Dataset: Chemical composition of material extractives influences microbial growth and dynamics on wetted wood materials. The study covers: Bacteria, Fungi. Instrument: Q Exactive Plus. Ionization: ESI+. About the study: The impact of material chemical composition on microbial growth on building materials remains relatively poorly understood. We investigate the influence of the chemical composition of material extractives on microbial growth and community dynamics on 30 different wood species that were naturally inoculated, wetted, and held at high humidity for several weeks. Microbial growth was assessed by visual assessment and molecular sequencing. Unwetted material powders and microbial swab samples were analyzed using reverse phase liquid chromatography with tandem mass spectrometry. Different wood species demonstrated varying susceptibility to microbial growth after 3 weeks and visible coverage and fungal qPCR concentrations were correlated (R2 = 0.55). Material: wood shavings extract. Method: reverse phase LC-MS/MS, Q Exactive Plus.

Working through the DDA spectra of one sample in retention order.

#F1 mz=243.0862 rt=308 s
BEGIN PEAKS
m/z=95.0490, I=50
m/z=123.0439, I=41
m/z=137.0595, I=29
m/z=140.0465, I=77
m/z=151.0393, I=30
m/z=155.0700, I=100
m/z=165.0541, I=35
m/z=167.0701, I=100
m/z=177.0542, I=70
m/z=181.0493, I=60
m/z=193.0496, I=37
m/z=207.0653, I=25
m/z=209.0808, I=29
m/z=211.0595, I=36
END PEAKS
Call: Likely formula C11H14O6 ([M+H]+, ion C11H15O6+).
Peaks: m/z 211.0595 C10H11O5+ (loss of CH4O) | m/z 207.0653 C11H11O4+ (loss of 2 H2O) | m/z 193.0496 C10H9O4+ (loss of CH6O2) | m/z 181.0493 C9H9O4+ (loss of C2H6O2) | m/z 177.0542 C10H9O3+ (loss of CH6O3) | m/z 167.0701 C9H11O3+ (loss of C2H4O3) | m/z 165.0541 C9H9O3+ (loss of C2H6O3) | m/z 155.0700 C8H11O3+ (loss of C3H4O3) | m/z 151.0393 C8H7O3+ (loss of C3H8O3) | m/z 140.0465 C7H8O3+• | m/z 137.0595 C8H9O2+ (loss of C3H6O4) | m/z 123.0439 C7H7O2+ (loss of C4H8O4) | m/z 95.0490 C6H7O+ (loss of C5H8O5)

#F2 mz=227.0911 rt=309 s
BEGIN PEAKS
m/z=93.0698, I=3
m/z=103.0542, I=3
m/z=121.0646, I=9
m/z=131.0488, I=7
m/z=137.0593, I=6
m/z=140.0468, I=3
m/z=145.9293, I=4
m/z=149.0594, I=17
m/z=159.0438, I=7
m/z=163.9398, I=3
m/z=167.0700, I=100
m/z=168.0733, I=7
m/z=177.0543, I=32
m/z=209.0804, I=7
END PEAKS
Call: Likely formula C11H14O5 ([M+H]+, ion C11H15O5+).
Peaks: m/z 209.0804 C11H13O4+ (loss of H2O) | m/z 177.0543 C10H9O3+ (loss of CH6O2) | m/z 167.0700 C9H11O3+ (loss of C2H4O2) | m/z 159.0438 C10H7O2+ (loss of CH8O3) | m/z 149.0594 C9H9O2+ (loss of C2H6O3) | m/z 137.0593 C8H9O2+ (loss of C3H6O3) | m/z 131.0488 C9H7O+ (loss of C2H8O4) | m/z 121.0646 C8H9O+ (loss of C3H6O4)

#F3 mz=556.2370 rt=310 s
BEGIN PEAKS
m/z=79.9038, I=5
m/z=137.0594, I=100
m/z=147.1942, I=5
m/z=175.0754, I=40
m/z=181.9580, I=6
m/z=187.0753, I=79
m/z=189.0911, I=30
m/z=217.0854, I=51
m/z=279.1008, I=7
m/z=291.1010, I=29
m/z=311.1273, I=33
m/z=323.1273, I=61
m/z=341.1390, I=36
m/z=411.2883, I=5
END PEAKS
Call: COc1cc(C(O)C2COC(c3ccc(OC4OC(CO)C(O)C(O)C4O)c(OC)c3)C2CO)ccc1O or a close isomer (C26H34O12, [M+NH4]+). Likely class: Lignan glycosides.
Peaks: m/z 291.1010 C19H15O3+ | m/z 279.1008 C18H15O3+ | m/z 217.0854 C13H13O3+ | m/z 189.0911 C12H13O2+ | m/z 187.0753 C12H11O2+ | m/z 175.0754 C11H11O2+ | m/z 137.0594 C8H9O2+
Chance of each structure for C26H34O12 [M+NH4]+: 8% olivil 4-O-glucopyranoside, COc1cc(CC2(O)COC(c3ccc(OC4OC(CO)C(O)C(O)C4O)c(OC)c3)C2CO)ccc1O | 8% COc1cc(C(O)C2COC(c3ccc(OC4OC(CO)C(O)C(O)C4O)c(OC)c3)C2CO)ccc1O | 6% Olivil 4'-O-glucoside, COc1cc(C2OCC(O)(Cc3ccc(OC4OC(CO)C(O)C(O)C4O)c(OC)c3)C2CO)ccc1O | 5% COc1cc2c(cc1O)CC(O)(CO)C(CO)C2c1ccc(OC2OC(CO)C(O)C(O)C2O)c(OC)c1 | 4% Tanegoside (Not validated), COc1cc(C2OCC(C(OC3OC(CO)C(O)C(O)C3O)c3ccc(O)c(OC)c3)C2CO)ccc1O | 69% none of these

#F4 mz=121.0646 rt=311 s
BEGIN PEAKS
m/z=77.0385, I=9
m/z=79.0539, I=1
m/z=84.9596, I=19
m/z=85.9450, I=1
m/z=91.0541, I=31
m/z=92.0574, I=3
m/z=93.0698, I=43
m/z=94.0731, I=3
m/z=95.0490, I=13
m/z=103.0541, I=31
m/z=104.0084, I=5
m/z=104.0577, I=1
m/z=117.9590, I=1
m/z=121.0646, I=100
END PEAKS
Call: Ion formula C8H9O+; adduct and structure open.
Peaks: m/z 121.0646 precursor | m/z 103.0541 C8H7+ (loss of H2O) | m/z 95.0490 C6H7O+ (loss of C2H2) | m/z 93.0698 C7H9+ (loss of CO) | m/z 91.0541 C7H7+ (loss of CH2O) | m/z 77.0385 C6H5+ (loss of C2H4O)

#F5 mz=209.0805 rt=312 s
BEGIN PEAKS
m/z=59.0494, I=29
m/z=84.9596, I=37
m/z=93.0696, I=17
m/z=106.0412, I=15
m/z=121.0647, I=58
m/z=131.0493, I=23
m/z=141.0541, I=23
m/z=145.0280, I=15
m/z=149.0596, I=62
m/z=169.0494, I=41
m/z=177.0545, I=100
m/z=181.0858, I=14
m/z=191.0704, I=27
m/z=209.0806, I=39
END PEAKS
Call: Ion formula C11H13O4+; adduct and structure open.
Peaks: m/z 209.0806 precursor | m/z 191.0704 C11H11O3+ (loss of H2O) | m/z 181.0858 C10H13O3+ (loss of CO) | m/z 177.0545 C10H9O3+ (loss of CH4O) | m/z 169.0494 C8H9O4+ (loss of C3H4) | m/z 149.0596 C9H9O2+ (loss of C2H4O2) | m/z 145.0280 C9H5O2+ (loss of C2H8O2) | m/z 141.0541 C7H9O3+ (loss of C4H4O) | m/z 131.0493 C9H7O+ (loss of C2H6O3) | m/z 121.0647 C8H9O+ (loss of C3H4O3) | m/z 106.0412 C7H6O+• | m/z 93.0696 C7H9+ (loss of C4H4O4) | m/z 59.0494 C3H7O+ (loss of C8H6O3)

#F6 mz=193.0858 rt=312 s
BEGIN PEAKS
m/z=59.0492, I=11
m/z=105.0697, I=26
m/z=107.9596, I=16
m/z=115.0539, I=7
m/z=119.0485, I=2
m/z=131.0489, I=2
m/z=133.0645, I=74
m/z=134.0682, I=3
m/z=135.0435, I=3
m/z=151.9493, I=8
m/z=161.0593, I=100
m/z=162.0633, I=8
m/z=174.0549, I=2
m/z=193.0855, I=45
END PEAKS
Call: Ion formula C11H13O3+; adduct and structure open. Likely class: Phenols.
Peaks: m/z 193.0855 precursor | m/z 161.0593 C10H9O2+ (loss of CH4O) | m/z 133.0645 C9H9O+ (loss of C2H4O2) | m/z 115.0539 C9H7+ (loss of C2H6O3) | m/z 105.0697 C8H9+ (loss of C3H4O3) | m/z 59.0492 C3H7O+ (loss of C8H6O2)

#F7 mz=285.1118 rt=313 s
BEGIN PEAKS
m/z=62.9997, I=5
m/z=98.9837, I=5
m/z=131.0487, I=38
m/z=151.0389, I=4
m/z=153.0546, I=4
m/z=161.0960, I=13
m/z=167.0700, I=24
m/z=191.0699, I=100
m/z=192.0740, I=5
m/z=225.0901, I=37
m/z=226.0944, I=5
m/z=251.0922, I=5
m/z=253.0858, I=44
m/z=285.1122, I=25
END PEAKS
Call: Ion formula C17H17O4+; adduct and structure open.
Peaks: m/z 285.1122 precursor | m/z 253.0858 C16H13O3+ (loss of CH4O) | m/z 225.0901 C15H13O2+ (loss of C2H4O2) | m/z 191.0699 C11H11O3+ (loss of C6H6O) | m/z 167.0700 C9H11O3+ (loss of C8H6O) | m/z 161.0960 C11H13O+ (loss of C6H4O3) | m/z 153.0546 C8H9O3+ (loss of C9H8O) | m/z 151.0389 C8H7O3+ (loss of C9H10O) | m/z 131.0487 C9H7O+ (loss of C8H10O3)

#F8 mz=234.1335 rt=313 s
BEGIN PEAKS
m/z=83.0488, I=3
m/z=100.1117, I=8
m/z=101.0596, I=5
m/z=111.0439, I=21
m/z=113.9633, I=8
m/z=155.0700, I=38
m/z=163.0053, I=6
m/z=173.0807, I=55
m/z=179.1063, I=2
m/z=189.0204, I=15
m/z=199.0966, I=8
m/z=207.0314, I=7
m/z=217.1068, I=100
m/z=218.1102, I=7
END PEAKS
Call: Ion formula C10H20NO5+; adduct and structure open.
Peaks: m/z 217.1068 C10H17O5+ (loss of NH3) | m/z 199.0966 C10H15O4+ (loss of H2O + NH3) | m/z 173.0807 C8H13O4+ (loss of C2H7NO) | m/z 155.0700 C8H11O3+ (loss of C2H9NO2) | m/z 111.0439 C6H7O2+ (loss of C4H13NO3) | m/z 101.0596 C5H9O2+ (loss of C5H11NO3)

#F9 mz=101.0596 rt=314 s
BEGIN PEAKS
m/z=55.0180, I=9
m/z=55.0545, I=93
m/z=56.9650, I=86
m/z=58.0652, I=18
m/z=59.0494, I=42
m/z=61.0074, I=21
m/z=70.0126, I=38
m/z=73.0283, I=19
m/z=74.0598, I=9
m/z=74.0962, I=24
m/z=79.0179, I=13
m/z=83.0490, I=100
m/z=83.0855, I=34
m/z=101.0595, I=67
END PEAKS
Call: Likely formula C5H8O2 ([M+H]+, ion C5H9O2+).
Peaks: m/z 101.0595 precursor | m/z 83.0490 C5H7O+ (loss of H2O) | m/z 73.0283 C3H5O2+ (loss of C2H4) | m/z 59.0494 C3H7O+ (loss of C2H2O) | m/z 55.0545 C4H7+ (loss of CH2O2) | m/z 55.0180 C3H3O+ (loss of C2H6O)
Chance of each structure for C5H8O2 [M+H]+: 25% Acetylacetone, CC(=O)CC(C)=O | 11% 4-Oxopentanal, CC(=O)CCC=O | 7% Glutaraldehyde, O=CCCCC=O | 6% 5-valerolactone, O=C1CCCCO1 | 51% none of these

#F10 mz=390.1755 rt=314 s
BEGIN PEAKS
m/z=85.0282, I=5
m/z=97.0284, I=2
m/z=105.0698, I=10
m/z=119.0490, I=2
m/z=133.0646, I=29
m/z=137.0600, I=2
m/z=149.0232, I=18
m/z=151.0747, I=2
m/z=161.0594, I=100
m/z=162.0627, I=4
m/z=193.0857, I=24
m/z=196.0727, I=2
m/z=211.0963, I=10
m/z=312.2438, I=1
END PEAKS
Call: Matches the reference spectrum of Syringin. Formula C17H24O9, ion [M+NH4]+, structure COc1cc(C=CCO)cc(OC)c1OC1OC(CO)C(O)C(O)C1O. Regioisomers cannot be ruled out by MS2. Class: Organic oxygen compounds / Organooxygen compounds.
Peaks: m/z 211.0963 C11H15O4+ (loss of C6H13NO5) | m/z 193.0857 C11H13O3+ (loss of C6H15NO6) | m/z 161.0594 C10H9O2+ | m/z 151.0747 C9H11O2+ | m/z 133.0646 C9H9O+ | m/z 119.0490 C8H7O+ | m/z 105.0698 C8H9+ | m/z 97.0284 C5H5O2+ | m/z 85.0282 C4H5O2+

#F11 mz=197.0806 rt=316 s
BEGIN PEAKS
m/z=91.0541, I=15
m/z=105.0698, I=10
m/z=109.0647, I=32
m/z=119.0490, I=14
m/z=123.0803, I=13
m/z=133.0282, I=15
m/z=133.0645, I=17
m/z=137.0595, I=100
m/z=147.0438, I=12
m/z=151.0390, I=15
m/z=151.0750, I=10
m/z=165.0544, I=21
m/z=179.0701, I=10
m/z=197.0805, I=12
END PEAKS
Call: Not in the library, but it fragments like 1-(2,4-dihydroxy-5-methylphenyl)-2-(4-methylphenoxy)ethanone (Cc1ccc(OCC(=O)c2cc(C)c(O)cc2O)cc1) offset by -76.0313 = -C6H4. (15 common, 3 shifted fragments) That gives C10H12O4 ([M+H]+). The link is tentative.
Peaks: m/z 197.0805 precursor | m/z 179.0701 C10H11O3+ (loss of H2O) | m/z 165.0544 C9H9O3+ (loss of CH4O) | m/z 151.0750 C9H11O2+ (loss of CH2O2) | m/z 151.0390 C8H7O3+ (loss of C2H6O) | m/z 147.0438 C9H7O2+ (loss of CH6O2) | m/z 137.0595 C8H9O2+ (loss of C2H4O2) | m/z 133.0645 C9H9O+ (loss of CH2O2 + H2O) | m/z 119.0490 C8H7O+ (loss of C2H6O3) | m/z 109.0647 C7H9O+ (loss of C3H4O3) | m/z 91.0541 C7H7+ (loss of C3H6O4)

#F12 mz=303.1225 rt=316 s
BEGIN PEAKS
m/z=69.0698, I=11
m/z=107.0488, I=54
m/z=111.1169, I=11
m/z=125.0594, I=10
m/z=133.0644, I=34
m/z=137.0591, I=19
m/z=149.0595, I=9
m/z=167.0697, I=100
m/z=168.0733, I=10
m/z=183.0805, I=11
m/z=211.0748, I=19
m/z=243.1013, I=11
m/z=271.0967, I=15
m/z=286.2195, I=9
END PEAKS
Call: Likely formula C17H18O5 ([M+H]+, ion C17H19O5+).
Peaks: m/z 271.0967 C16H15O4+ (loss of CH4O) | m/z 243.1013 C15H15O3+ (loss of C2H4O2) | m/z 211.0748 C14H11O2+ (loss of C3H8O3) | m/z 183.0805 C13H11O+ (loss of C4H8O4) | m/z 167.0697 C9H11O3+ (loss of C8H8O2) | m/z 149.0595 C9H9O2+ (loss of C8H10O3) | m/z 137.0591 C8H9O2+ (loss of C9H10O3) | m/z 133.0644 C9H9O+ (loss of C8H10O4) | m/z 125.0594 C7H9O2+ (loss of C10H10O3) | m/z 107.0488 C7H7O+ (loss of C10H12O4) | m/z 69.0698 C5H9+

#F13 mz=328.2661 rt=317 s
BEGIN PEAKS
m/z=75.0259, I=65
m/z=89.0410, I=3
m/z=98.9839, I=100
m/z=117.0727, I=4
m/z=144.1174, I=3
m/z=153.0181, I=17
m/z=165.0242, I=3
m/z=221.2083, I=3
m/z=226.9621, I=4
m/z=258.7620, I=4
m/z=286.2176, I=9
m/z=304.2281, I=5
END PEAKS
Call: Not annotated.

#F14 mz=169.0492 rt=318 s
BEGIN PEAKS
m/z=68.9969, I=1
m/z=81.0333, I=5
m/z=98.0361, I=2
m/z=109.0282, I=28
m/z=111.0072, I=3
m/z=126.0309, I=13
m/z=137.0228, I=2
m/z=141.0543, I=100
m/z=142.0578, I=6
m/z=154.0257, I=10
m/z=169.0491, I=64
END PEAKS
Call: Ion formula C8H9O4+; adduct and structure open.
Peaks: m/z 169.0491 precursor | m/z 141.0543 C7H9O3+ (loss of CO) | m/z 126.0309 C6H6O3+• | m/z 109.0282 C6H5O2+ (loss of C2H4O2) | m/z 81.0333 C5H5O+ (loss of C3H4O3)

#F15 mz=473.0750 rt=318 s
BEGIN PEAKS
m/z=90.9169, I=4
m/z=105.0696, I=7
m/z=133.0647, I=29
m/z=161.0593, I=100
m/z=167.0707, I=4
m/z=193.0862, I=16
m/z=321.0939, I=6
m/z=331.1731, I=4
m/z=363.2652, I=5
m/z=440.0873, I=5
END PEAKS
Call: No confident match or formula.

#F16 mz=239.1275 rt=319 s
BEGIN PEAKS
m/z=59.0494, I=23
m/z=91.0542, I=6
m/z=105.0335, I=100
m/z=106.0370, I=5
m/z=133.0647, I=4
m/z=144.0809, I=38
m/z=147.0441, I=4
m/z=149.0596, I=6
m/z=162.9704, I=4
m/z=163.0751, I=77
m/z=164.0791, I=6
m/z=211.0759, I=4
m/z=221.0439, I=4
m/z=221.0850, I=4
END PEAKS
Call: Likely formula C13H18O4 ([M+H]+, ion C13H19O4+).
Peaks: m/z 163.0751 C10H11O2+ (loss of C3H8O2) | m/z 149.0596 C9H9O2+ (loss of C4H10O2) | m/z 105.0335 C7H5O+ (loss of C6H14O3) | m/z 91.0542 C7H7+ (loss of C6H12O4) | m/z 59.0494 C3H7O+ (loss of C10H12O3)
Chance of each structure for C13H18O4 [M+H]+: 14% 2-[2-(2-methoxyethoxy)ethoxy]-1-phenylethanone, COCCOCCOCC(=O)c1ccccc1 | 9% 1-(2-hydroxypropoxy)propan-2-yl benzoate, CC(O)COCC(C)OC(=O)c1ccccc1 | 77% none of these

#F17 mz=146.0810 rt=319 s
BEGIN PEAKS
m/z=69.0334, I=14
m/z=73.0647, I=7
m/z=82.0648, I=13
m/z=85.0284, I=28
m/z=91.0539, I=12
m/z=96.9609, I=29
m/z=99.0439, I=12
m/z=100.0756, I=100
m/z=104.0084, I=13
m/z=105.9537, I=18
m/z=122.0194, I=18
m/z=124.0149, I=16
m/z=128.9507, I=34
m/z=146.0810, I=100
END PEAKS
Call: Likely formula C6H11NO3 ([M+H]+, ion C6H12NO3+). Likely class: Carboxylic acids and derivatives.
Peaks: m/z 146.0810 precursor | m/z 100.0756 C5H10NO+ (loss of CH2O2) | m/z 99.0439 C5H7O2+ (loss of CH5NO) | m/z 85.0284 C4H5O2+ (loss of C2H7NO) | m/z 82.0648 C5H8N+ (loss of CH2O2 + H2O) | m/z 73.0647 C4H9O+ (loss of C2H3NO2) | m/z 69.0334 C4H5O+ (loss of C2H7NO2)

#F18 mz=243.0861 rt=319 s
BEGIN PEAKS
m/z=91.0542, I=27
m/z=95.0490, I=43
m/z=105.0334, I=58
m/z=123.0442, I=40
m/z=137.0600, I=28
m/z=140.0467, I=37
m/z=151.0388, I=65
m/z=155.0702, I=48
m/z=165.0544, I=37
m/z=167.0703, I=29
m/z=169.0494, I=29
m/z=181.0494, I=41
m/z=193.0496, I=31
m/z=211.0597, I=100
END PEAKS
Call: Likely formula C11H14O6 ([M+H]+, ion C11H15O6+).
Peaks: m/z 211.0597 C10H11O5+ (loss of CH4O) | m/z 193.0496 C10H9O4+ (loss of CH6O2) | m/z 181.0494 C9H9O4+ (loss of C2H6O2) | m/z 169.0494 C8H9O4+ (loss of C3H6O2) | m/z 167.0703 C9H11O3+ (loss of C2H4O3) | m/z 165.0544 C9H9O3+ (loss of C2H6O3) | m/z 155.0702 C8H11O3+ (loss of C3H4O3) | m/z 151.0388 C8H7O3+ (loss of C3H8O3) | m/z 140.0467 C7H8O3+• | m/z 137.0600 C8H9O2+ (loss of C3H6O4) | m/z 123.0442 C7H7O2+ (loss of C4H8O4) | m/z 105.0334 C7H5O+ (loss of C4H10O5) | m/z 95.0490 C6H7O+ (loss of C5H8O5) | m/z 91.0542 C7H7+ (loss of C4H8O6)
Chance of each structure for C11H14O6 [M+H]+: 15% Elenolic acid, COC(=O)C1=COC(C)C(C=O)C1CC(=O)O | 8% COC(=O)CC1C(C(=O)O)=COC(C)C1C=O | 5% methyl 2-hydroxy-2-(4-hydroxy-3,5-dimethoxyphenyl)acetate, COC(=O)C(O)c1cc(OC)c(O)c(OC)c1 | 4% 2,3-dihydroxy-1-(4-hydroxy-3,5-dimethoxyphenyl)propan-1-one, COc1cc(C(=O)C(O)CO)cc(OC)c1O | 68% none of these

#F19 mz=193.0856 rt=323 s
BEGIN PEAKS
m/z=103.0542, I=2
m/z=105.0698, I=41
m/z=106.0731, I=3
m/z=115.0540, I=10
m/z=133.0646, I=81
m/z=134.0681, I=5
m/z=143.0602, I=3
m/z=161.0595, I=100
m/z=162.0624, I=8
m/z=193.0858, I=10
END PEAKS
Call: Ion formula C11H13O3+; adduct and structure open. Likely class: Phenols.
Peaks: m/z 193.0858 precursor | m/z 161.0595 C10H9O2+ (loss of CH4O) | m/z 133.0646 C9H9O+ (loss of C2H4O2) | m/z 115.0540 C9H7+ (loss of C2H6O3) | m/z 105.0698 C8H9+ (loss of C3H4O3)

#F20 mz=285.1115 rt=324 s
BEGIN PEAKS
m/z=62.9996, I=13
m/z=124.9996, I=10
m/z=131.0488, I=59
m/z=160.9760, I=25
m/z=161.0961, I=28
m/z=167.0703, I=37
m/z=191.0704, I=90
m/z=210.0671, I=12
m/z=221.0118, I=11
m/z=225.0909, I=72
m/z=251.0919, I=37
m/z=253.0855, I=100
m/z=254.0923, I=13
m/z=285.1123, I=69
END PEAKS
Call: Ion formula C17H17O4+; adduct and structure open.
Peaks: m/z 285.1123 precursor | m/z 253.0855 C16H13O3+ (loss of CH4O) | m/z 225.0909 C15H13O2+ (loss of C2H4O2) | m/z 210.0671 C14H10O2+• | m/z 191.0704 C11H11O3+ (loss of C6H6O) | m/z 167.0703 C9H11O3+ (loss of C8H6O) | m/z 161.0961 C11H13O+ (loss of C6H4O3) | m/z 131.0488 C9H7O+ (loss of C8H10O3)

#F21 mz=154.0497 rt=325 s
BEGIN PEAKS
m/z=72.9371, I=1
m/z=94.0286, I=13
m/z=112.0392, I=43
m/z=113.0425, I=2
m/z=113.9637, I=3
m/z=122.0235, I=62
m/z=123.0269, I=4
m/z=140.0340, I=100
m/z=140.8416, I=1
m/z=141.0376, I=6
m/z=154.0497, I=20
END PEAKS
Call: Likely formula C7H7NO3 ([M+H]+, ion C7H8NO3+). Likely class: Pyridines and derivatives.
Peaks: m/z 154.0497 precursor | m/z 140.0340 C6H6NO3+ (loss of CH2) | m/z 122.0235 C6H4NO2+ (loss of CH4O) | m/z 112.0392 C5H6NO2+ (loss of C2H2O) | m/z 94.0286 C5H4NO+ (loss of C2H4O2)
Chance of each structure for C7H7NO3 [M+H]+: 9% methyl 3-hydroxypyridine-2-carboxylate, COC(=O)c1ncccc1O | 3% methyl 5-hydroxypyridine-2-carboxylate, COC(=O)c1ccc(O)cn1 | 88% none of these

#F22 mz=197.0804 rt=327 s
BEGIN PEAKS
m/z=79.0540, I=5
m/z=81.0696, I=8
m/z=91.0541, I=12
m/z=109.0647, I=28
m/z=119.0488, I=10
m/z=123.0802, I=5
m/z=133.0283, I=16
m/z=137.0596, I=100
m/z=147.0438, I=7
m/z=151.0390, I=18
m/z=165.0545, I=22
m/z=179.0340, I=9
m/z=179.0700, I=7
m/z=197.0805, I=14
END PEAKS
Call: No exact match. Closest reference: 1-(2,4-dihydroxy-5-methylphenyl)-2-(4-methylphenoxy)ethanone, Cc1ccc(OCC(=O)c2cc(C)c(O)cc2O)cc1 ([M+H]+ 273.1121), shifted by -76.0313 (-C6H4). 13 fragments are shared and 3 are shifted. That gives C10H12O4 ([M+H]+). The link is tentative.
Peaks: m/z 197.0805 precursor | m/z 179.0700 C10H11O3+ (loss of H2O) | m/z 165.0545 C9H9O3+ (loss of CH4O) | m/z 151.0390 C8H7O3+ (loss of C2H6O) | m/z 147.0438 C9H7O2+ (loss of CH6O2) | m/z 137.0596 C8H9O2+ (loss of C2H4O2) | m/z 119.0488 C8H7O+ (loss of C2H6O3) | m/z 109.0647 C7H9O+ (loss of C3H4O3) | m/z 91.0541 C7H7+ (loss of C3H6O4) | m/z 81.0696 C6H9+ (loss of C4H4O4) | m/z 79.0540 C6H7+ (loss of C4H6O4)

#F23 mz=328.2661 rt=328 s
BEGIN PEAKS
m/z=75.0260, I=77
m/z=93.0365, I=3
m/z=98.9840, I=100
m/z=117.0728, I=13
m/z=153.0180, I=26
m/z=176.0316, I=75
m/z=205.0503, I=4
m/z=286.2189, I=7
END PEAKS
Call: Unassigned.

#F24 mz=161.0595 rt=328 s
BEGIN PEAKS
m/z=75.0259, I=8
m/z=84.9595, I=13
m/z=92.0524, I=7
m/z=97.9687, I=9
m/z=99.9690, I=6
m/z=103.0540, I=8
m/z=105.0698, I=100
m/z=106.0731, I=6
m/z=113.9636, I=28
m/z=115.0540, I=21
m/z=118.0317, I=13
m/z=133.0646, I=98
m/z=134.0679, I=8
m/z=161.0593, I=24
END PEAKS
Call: Ion formula C10H9O2+; adduct and structure open.
Peaks: m/z 161.0593 precursor | m/z 133.0646 C9H9O+ (loss of CO) | m/z 115.0540 C9H7+ (loss of CH2O2) | m/z 105.0698 C8H9+ (loss of C2O2) | m/z 103.0540 C8H7+ (loss of C2H2O2)

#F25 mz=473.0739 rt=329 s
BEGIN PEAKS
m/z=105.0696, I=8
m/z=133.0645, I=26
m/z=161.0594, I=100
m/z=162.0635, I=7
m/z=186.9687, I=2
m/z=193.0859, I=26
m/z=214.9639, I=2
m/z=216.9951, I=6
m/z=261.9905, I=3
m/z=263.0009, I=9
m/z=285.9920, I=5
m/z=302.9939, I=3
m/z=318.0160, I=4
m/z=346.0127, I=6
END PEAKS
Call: Not annotated.

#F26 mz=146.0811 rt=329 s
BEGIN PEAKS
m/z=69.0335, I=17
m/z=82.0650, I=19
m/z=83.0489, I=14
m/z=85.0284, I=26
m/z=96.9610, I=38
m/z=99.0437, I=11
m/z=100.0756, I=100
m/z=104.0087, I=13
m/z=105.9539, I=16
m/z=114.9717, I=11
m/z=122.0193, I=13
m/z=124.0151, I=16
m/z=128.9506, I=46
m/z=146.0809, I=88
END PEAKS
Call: Likely formula C6H11NO3 ([M+H]+, ion C6H12NO3+). Likely class: Carboxylic acids and derivatives.
Peaks: m/z 146.0809 precursor | m/z 100.0756 C5H10NO+ (loss of CH2O2) | m/z 99.0437 C5H7O2+ (loss of CH5NO) | m/z 85.0284 C4H5O2+ (loss of C2H7NO) | m/z 83.0489 C5H7O+ (loss of CH5NO2) | m/z 82.0650 C5H8N+ (loss of CH2O2 + H2O) | m/z 69.0335 C4H5O+ (loss of C2H7NO2)

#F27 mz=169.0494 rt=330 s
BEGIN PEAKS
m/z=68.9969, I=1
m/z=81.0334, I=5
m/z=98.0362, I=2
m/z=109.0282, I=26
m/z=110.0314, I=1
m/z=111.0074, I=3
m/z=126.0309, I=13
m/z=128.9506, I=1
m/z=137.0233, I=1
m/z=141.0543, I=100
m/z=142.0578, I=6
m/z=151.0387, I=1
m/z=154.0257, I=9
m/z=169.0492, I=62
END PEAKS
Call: Likely formula C8H8O4 ([M+H]+, ion C8H9O4+).
Peaks: m/z 169.0492 precursor | m/z 141.0543 C7H9O3+ (loss of CO) | m/z 126.0309 C6H6O3+• | m/z 109.0282 C6H5O2+ (loss of C2H4O2) | m/z 81.0334 C5H5O+ (loss of C3H4O3)
Chance of each structure for C8H8O4 [M+H]+: 30% 2,6-Dimethoxyquinone, COC1=CC(=O)C=C(OC)C1=O | 17% 2,5-Dimethoxy-1,4-benzoquinone, COC1=CC(=O)C(OC)=CC1=O | 9% 4,5-dimethoxycyclohexa-3,5-diene-1,2-dione, COC1=CC(=O)C(=O)C=C1OC | 5% 3,5-dimethoxycyclohexa-3,5-diene-1,2-dione, COC1=CC(=O)C(=O)C(OC)=C1 | 39% none of these

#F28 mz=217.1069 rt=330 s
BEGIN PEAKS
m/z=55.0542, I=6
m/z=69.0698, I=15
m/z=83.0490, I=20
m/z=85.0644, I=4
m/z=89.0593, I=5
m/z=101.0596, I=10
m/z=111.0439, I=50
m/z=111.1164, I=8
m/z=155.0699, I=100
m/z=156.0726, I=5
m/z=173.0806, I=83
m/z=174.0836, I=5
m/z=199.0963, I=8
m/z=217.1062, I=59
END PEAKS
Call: Ion formula C10H17O5+; adduct and structure open.
Peaks: m/z 217.1062 precursor | m/z 199.0963 C10H15O4+ (loss of H2O) | m/z 173.0806 C8H13O4+ (loss of C2H4O) | m/z 155.0699 C8H11O3+ (loss of C2H6O2) | m/z 111.1164 C8H15+ (loss of C2H2O5) | m/z 111.0439 C6H7O2+ (loss of C4H10O3) | m/z 101.0596 C5H9O2+ (loss of C5H8O3) | m/z 89.0593 C4H9O2+ (loss of C6H8O3) | m/z 83.0490 C5H7O+ (loss of C5H10O4) | m/z 69.0698 C5H9+ (loss of C5H8O5) | m/z 55.0542 C4H7+ (loss of C6H10O5)

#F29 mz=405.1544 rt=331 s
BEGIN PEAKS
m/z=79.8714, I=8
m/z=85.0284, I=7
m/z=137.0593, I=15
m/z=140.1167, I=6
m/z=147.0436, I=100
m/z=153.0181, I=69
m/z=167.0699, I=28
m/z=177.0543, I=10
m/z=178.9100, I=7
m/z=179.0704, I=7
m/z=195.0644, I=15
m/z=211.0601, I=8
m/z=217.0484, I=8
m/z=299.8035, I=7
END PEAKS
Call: Ion formula probably C21H25O8+. Another ion of the same compound would help confirm this.
Peaks: m/z 217.0484 C12H9O4+ (loss of C9H16O4) | m/z 211.0601 C10H11O5+ (loss of C11H14O3) | m/z 195.0644 C10H11O4+ | m/z 179.0704 C10H11O3+ | m/z 177.0543 C10H9O3+ | m/z 167.0699 C9H11O3+ | m/z 153.0181 C7H5O4+ | m/z 147.0436 C9H7O2+ | m/z 137.0593 C8H9O2+ | m/z 85.0284 C4H5O2+

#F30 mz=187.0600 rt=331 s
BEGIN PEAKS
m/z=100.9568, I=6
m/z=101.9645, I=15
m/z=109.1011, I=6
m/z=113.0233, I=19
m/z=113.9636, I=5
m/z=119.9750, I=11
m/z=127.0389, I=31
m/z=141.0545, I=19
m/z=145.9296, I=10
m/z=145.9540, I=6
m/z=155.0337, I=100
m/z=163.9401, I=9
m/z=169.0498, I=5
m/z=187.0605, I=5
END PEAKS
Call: Likely formula C8H10O5 ([M+H]+, ion C8H11O5+).
Peaks: m/z 187.0605 precursor | m/z 169.0498 C8H9O4+ (loss of H2O) | m/z 155.0337 C7H7O4+ (loss of CH4O) | m/z 141.0545 C7H9O3+ (loss of CH2O2) | m/z 127.0389 C6H7O3+ (loss of C2H4O2) | m/z 113.0233 C5H5O3+ (loss of C3H6O2)
Chance of each structure for C8H10O5 [M+H]+: 32% methyl 2-(3-methoxy-5-oxo-2H-furan-2-yl)acetate, COC(=O)CC1OC(=O)C=C1OC | 4% methyl 5-hydroxy-4,5-dimethyl-2-oxofuran-3-carboxylate, COC(=O)C1=C(C)C(C)(O)OC1=O | 64% none of these

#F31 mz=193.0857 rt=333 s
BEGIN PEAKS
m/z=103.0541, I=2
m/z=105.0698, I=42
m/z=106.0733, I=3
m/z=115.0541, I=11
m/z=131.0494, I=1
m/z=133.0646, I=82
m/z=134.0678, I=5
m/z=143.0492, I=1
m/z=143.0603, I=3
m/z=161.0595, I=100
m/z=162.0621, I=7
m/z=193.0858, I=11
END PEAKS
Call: Ion formula C11H13O3+; adduct and structure open. Likely class: Phenols.
Peaks: m/z 193.0858 precursor | m/z 161.0595 C10H9O2+ (loss of CH4O) | m/z 133.0646 C9H9O+ (loss of C2H4O2) | m/z 115.0541 C9H7+ (loss of C2H6O3) | m/z 105.0698 C8H9+ (loss of C3H4O3)

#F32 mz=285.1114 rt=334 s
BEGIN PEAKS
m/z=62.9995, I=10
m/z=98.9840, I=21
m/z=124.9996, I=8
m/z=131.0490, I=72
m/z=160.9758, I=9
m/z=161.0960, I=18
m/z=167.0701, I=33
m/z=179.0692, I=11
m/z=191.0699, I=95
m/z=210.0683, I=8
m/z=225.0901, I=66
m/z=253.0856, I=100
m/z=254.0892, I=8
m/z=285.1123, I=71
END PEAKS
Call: Ion formula C17H17O4+; adduct and structure open.
Peaks: m/z 285.1123 precursor | m/z 253.0856 C16H13O3+ (loss of CH4O) | m/z 225.0901 C15H13O2+ (loss of C2H4O2) | m/z 191.0699 C11H11O3+ (loss of C6H6O) | m/z 179.0692 C10H11O3+ (loss of C7H6O) | m/z 167.0701 C9H11O3+ (loss of C8H6O) | m/z 161.0960 C11H13O+ (loss of C6H4O3) | m/z 131.0490 C9H7O+ (loss of C8H10O3)

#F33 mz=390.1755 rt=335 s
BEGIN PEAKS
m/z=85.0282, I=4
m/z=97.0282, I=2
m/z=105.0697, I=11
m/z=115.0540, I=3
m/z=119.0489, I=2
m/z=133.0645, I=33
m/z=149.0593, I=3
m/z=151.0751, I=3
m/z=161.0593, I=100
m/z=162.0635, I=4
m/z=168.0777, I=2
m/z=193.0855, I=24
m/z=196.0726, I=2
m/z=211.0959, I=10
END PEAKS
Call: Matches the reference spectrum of Syringin. Formula C17H24O9, ion [M+NH4]+, structure COc1cc(C=CCO)cc(OC)c1OC1OC(CO)C(O)C(O)C1O. Isomers are not excluded. Belongs to Organooxygen compounds.
Peaks: m/z 211.0959 C11H15O4+ (loss of C6H13NO5) | m/z 193.0855 C11H13O3+ (loss of C6H15NO6) | m/z 161.0593 C10H9O2+ | m/z 151.0751 C9H11O2+ | m/z 149.0593 C9H9O2+ | m/z 133.0645 C9H9O+ | m/z 119.0489 C8H7O+ | m/z 115.0540 C9H7+ | m/z 105.0697 C8H9+ | m/z 97.0282 C5H5O2+ | m/z 85.0282 C4H5O2+
